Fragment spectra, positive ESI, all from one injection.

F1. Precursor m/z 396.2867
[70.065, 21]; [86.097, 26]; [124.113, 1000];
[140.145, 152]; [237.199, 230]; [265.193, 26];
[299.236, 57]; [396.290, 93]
Unassigned. tR 382 s.

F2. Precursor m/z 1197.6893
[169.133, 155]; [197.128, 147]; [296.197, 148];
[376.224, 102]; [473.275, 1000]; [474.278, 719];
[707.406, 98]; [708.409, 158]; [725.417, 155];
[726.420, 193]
No annotation. tR 366 s.

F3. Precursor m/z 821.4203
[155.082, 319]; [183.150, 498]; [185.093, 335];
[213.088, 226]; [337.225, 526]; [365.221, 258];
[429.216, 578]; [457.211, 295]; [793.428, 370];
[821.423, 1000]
Likely formula C41H56N8O10 ([M+H]+, ion C41H57N8O10+). tR 388 s.
Assigned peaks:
- 155.082 = C7H11N2O2+
- 183.150 = C10H19N2O+
- 185.093 = C8H13N2O3+
- 213.088 = C10H9N6+
- 365.221 = C19H25N8+
- 793.428 = C40H57N8O9+
- 821.423 = precursor

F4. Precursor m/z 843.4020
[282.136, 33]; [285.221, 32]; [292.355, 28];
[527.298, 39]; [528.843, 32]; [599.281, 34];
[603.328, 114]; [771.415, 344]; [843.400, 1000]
Likely formula C41H56N8O10 ([M+Na]+, ion C41H56N8NaO10+). This ion alone may not settle the call. tR 392 s.
Assigned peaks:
- 285.221 = C20H29O+
- 843.400 = precursor

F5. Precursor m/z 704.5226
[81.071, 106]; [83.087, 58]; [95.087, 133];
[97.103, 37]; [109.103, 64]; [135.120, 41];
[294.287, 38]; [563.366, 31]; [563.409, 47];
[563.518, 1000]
Ion formula C38H75NO8P+; adduct and structure open. tR 373 s.
Assigned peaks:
- 563.409 = C30H60O7P+
- 563.518 = C33H72O4P+

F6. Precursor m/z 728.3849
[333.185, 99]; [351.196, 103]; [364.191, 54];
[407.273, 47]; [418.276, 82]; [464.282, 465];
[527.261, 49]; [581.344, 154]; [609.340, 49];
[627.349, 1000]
Unassigned. tR 393 s.

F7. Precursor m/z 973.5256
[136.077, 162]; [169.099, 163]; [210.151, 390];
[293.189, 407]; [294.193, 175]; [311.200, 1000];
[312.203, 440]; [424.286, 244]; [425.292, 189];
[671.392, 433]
No confident match or formula. tR 372 s.

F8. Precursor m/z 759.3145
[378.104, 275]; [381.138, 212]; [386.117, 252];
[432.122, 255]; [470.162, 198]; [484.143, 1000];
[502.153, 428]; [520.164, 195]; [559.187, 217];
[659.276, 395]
Unassigned. tR 393 s.

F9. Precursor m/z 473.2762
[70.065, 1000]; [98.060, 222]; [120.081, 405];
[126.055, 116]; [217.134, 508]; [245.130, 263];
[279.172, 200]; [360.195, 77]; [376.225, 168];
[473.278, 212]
Likely formula C25H36N4O5 ([M+H]+, ion C25H37N4O5+). Class: Polypeptides. tR 367 s.
Structure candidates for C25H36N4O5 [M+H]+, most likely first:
- CC(C)CC(NC(=O)C(Cc1ccccc1)NC(=O)C1CCCN1C(=O)C1CCCN1)C(=O)O (in silico): 0.16
- CCC(C)C(NC(=O)C(Cc1ccccc1)NC(=O)C1CCCN1C(=O)C1CCCN1)C(=O)O (in silico): 0.07
- none of these: 0.77
Assigned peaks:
- 70.065 = C4H8N+
- 98.060 = C5H8NO+
- 120.081 = C8H10N+
- 126.055 = C6H8NO2+
- 217.134 = C13H17N2O+
- 245.130 = C14H17N2O2+
- 279.172 = C15H23N2O3+
- 473.278 = precursor

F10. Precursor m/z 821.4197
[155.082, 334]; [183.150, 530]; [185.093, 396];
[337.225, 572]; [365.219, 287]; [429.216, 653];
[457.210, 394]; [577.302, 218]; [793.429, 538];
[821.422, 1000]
Likely formula C41H56N8O10 ([M+H]+, ion C41H57N8O10+). tR 392 s.
Assigned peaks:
- 155.082 = C7H11N2O2+
- 183.150 = C10H19N2O+
- 185.093 = C8H13N2O3+
- 821.422 = precursor

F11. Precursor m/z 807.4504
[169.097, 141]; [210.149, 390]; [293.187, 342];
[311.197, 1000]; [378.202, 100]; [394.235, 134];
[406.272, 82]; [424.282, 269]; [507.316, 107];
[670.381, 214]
Unknown. tR 391 s.

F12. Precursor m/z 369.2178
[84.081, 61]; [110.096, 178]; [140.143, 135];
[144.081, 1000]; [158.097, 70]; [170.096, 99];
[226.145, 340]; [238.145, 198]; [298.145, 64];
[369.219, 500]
Formula C22H28N2O3, ion [M+H]+. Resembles Hirsutine (CCC1CN2CCc3c([nH]c4ccccc34)C2CC1C(=COC)C(=O)OC) but not peak for peak; possibly an isomer. tR 384 s.
Assigned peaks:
- 84.081 = C5H10N+
- 110.096 = C7H12N+
- 144.081 = C10H10N+
- 158.097 = C11H12N+
- 170.096 = C12H12N+
- 226.145 = C12H20NO3+
- 298.145 = C18H20NO3+
- 369.219 = precursor

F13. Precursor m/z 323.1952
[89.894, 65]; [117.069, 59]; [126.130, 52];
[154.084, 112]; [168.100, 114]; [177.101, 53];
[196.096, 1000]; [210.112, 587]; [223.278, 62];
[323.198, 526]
Unassigned. tR 381 s.

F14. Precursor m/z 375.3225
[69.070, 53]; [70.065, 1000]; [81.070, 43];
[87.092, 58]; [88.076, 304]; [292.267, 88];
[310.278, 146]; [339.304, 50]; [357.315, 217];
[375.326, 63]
Likely formula C20H42N2O4 ([M+H]+, ion C20H43N2O4+). tR 379 s.
Assigned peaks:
- 69.070 = C5H9+
- 70.065 = C4H8N+
- 81.070 = C6H9+
- 87.092 = C4H11N2+
- 88.076 = C4H10NO+
- 375.326 = precursor

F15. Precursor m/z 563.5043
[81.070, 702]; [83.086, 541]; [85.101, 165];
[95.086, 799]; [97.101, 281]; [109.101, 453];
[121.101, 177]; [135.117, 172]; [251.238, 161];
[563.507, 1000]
Likely formula C36H68O5 ([M+H-H2O]+, ion C36H67O4+). tR 357 s.
Assigned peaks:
- 81.070 = C6H9+
- 83.086 = C6H11+
- 85.101 = C6H13+
- 95.086 = C7H11+
- 97.101 = C7H13+
- 109.101 = C8H13+
- 121.101 = C9H13+
- 135.117 = C10H15+
- 251.238 = C17H31O+
- 563.507 = precursor

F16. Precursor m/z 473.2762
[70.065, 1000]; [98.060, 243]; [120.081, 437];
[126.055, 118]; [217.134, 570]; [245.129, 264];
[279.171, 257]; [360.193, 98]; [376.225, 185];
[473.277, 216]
Likely formula C25H36N4O5 ([M+H]+, ion C25H37N4O5+). Class: Polypeptides. tR 374 s.
Structure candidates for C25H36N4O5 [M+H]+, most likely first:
- CC(C)CC(NC(=O)C(Cc1ccccc1)NC(=O)C1CCCN1C(=O)C1CCCN1)C(=O)O (in silico): 0.16
- CCC(C)C(NC(=O)C(Cc1ccccc1)NC(=O)C1CCCN1C(=O)C1CCCN1)C(=O)O (in silico): 0.07
- none of these: 0.77
Assigned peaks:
- 70.065 = C4H8N+
- 98.060 = C5H8NO+
- 120.081 = C8H10N+
- 126.055 = C6H8NO2+
- 217.134 = C13H17N2O+
- 245.129 = C14H17N2O2+
- 279.171 = C15H23N2O3+
- 473.277 = precursor

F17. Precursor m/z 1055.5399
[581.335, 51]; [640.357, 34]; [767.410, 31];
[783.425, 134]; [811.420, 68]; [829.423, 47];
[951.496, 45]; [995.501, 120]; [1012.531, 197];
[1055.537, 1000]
Unassigned. tR 372 s.

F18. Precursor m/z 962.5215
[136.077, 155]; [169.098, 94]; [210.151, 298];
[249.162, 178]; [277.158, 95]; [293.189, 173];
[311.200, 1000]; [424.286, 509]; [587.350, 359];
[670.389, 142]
No confident match or formula. tR 372 s.

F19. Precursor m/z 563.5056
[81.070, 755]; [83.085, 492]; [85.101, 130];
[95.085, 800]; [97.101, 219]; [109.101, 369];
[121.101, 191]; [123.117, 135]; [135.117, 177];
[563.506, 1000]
Likely formula C36H68O5 ([M+H-H2O]+, ion C36H67O4+). Class: Glycerolipids. tR 367 s.
Assigned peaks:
- 81.070 = C6H9+
- 83.085 = C6H11+
- 85.101 = C6H13+
- 95.085 = C7H11+
- 97.101 = C7H13+
- 109.101 = C8H13+
- 121.101 = C9H13+
- 123.117 = C9H15+
- 135.117 = C10H15+
- 563.506 = precursor

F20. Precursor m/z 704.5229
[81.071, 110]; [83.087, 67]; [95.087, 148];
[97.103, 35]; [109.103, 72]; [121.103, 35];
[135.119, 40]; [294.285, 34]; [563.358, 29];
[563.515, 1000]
Ion formula C38H75NO8P+; adduct and structure open. tR 386 s.
Assigned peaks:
- 563.515 = C33H72O4P+

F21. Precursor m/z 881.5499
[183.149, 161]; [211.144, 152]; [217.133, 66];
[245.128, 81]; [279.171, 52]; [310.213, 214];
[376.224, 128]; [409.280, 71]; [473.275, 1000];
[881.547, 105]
Not annotated. tR 392 s.

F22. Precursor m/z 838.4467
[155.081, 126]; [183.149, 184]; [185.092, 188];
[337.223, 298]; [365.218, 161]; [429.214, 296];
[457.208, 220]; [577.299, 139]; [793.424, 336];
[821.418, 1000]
Likely formula C41H56N8O10 ([M+NH4]+, ion C41H60N9O10+). tR 394 s.
Assigned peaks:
- 155.081 = C7H11N2O2+
- 183.149 = C10H19N2O+
- 185.092 = C8H13N2O3+
- 793.424 = C40H57N8O9+
- 821.418 = C41H57N8O10+

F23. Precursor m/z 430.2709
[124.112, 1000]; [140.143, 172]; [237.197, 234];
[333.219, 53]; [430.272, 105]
Ion formula C24H36N3O4+; adduct and structure open. tR 387 s.
Assigned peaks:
- 124.112 = C8H14N+
- 140.143 = C9H18N+
- 237.197 = C14H25N2O+
- 430.272 = precursor

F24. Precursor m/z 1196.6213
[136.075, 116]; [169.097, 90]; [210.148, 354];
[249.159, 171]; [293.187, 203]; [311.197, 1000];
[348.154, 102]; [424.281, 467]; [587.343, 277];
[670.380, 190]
Not annotated. tR 383 s.

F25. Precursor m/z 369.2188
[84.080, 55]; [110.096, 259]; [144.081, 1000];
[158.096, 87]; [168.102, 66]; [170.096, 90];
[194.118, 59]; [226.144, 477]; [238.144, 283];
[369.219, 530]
[M+H]+ of C22H28N2O3. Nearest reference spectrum Hirsutine, CCC1CN2CCc3c([nH]c4ccccc34)C2CC1C(=COC)C(=O)OC; the fit is partial, so an isomer is as likely. tR 359 s.
Assigned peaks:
- 110.096 = C7H12N+
- 144.081 = C10H10N+
- 158.096 = C11H12N+
- 168.102 = C9H14NO2+
- 170.096 = C12H12N+
- 194.118 = C11H16NO2+
- 226.144 = C12H20NO3+
- 238.144 = C13H20NO3+
- 369.219 = precursor

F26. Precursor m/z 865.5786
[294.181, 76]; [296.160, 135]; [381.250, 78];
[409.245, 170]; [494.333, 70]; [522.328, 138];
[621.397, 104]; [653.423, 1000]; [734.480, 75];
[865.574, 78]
No annotation. tR 371 s.

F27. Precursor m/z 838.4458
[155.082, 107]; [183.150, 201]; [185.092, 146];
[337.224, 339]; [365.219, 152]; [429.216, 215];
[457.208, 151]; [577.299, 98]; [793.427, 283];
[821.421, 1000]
Likely formula C41H56N8O10 ([M+NH4]+, ion C41H60N9O10+). tR 389 s.
Assigned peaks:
- 155.082 = C7H11N2O2+
- 183.150 = C10H19N2O+
- 185.092 = C8H13N2O3+
- 337.224 = C17H29N4O3+
- 793.427 = C40H57N8O9+
- 821.421 = C41H57N8O10+

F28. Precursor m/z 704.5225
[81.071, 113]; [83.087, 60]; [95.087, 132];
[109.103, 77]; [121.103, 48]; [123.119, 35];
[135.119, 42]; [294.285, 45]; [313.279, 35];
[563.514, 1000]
Ion formula C38H75NO8P+; adduct and structure open. tR 378 s.
Assigned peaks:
- 563.514 = C33H72O4P+

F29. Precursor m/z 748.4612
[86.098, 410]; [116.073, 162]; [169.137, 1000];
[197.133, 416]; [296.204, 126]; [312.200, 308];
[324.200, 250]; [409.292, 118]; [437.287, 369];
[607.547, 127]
No annotation. tR 388 s.

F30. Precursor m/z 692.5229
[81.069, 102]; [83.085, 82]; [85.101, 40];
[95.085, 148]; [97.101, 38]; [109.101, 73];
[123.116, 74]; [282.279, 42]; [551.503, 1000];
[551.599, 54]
[M+H]+ of PE 32:0, C37H74NO8P (rule-based lipid annotation). tR 395 s.
Assigned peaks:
- 81.069 = C6H9+
- 83.085 = C6H11+
- 95.085 = C7H11+
- 109.101 = C8H13+
- 123.116 = C9H15+
- 282.279 = C18H36NO+
- 551.503 = C35H67O4+

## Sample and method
Organism: Burkholderia
Mass spectrometer: Orbitrap ID-X
Preparation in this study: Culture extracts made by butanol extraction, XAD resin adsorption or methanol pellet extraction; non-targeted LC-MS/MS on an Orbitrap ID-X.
Extract: butanol
Method: Orbitrap ID-X LC-MS/MS
Medium: M20
Dataset: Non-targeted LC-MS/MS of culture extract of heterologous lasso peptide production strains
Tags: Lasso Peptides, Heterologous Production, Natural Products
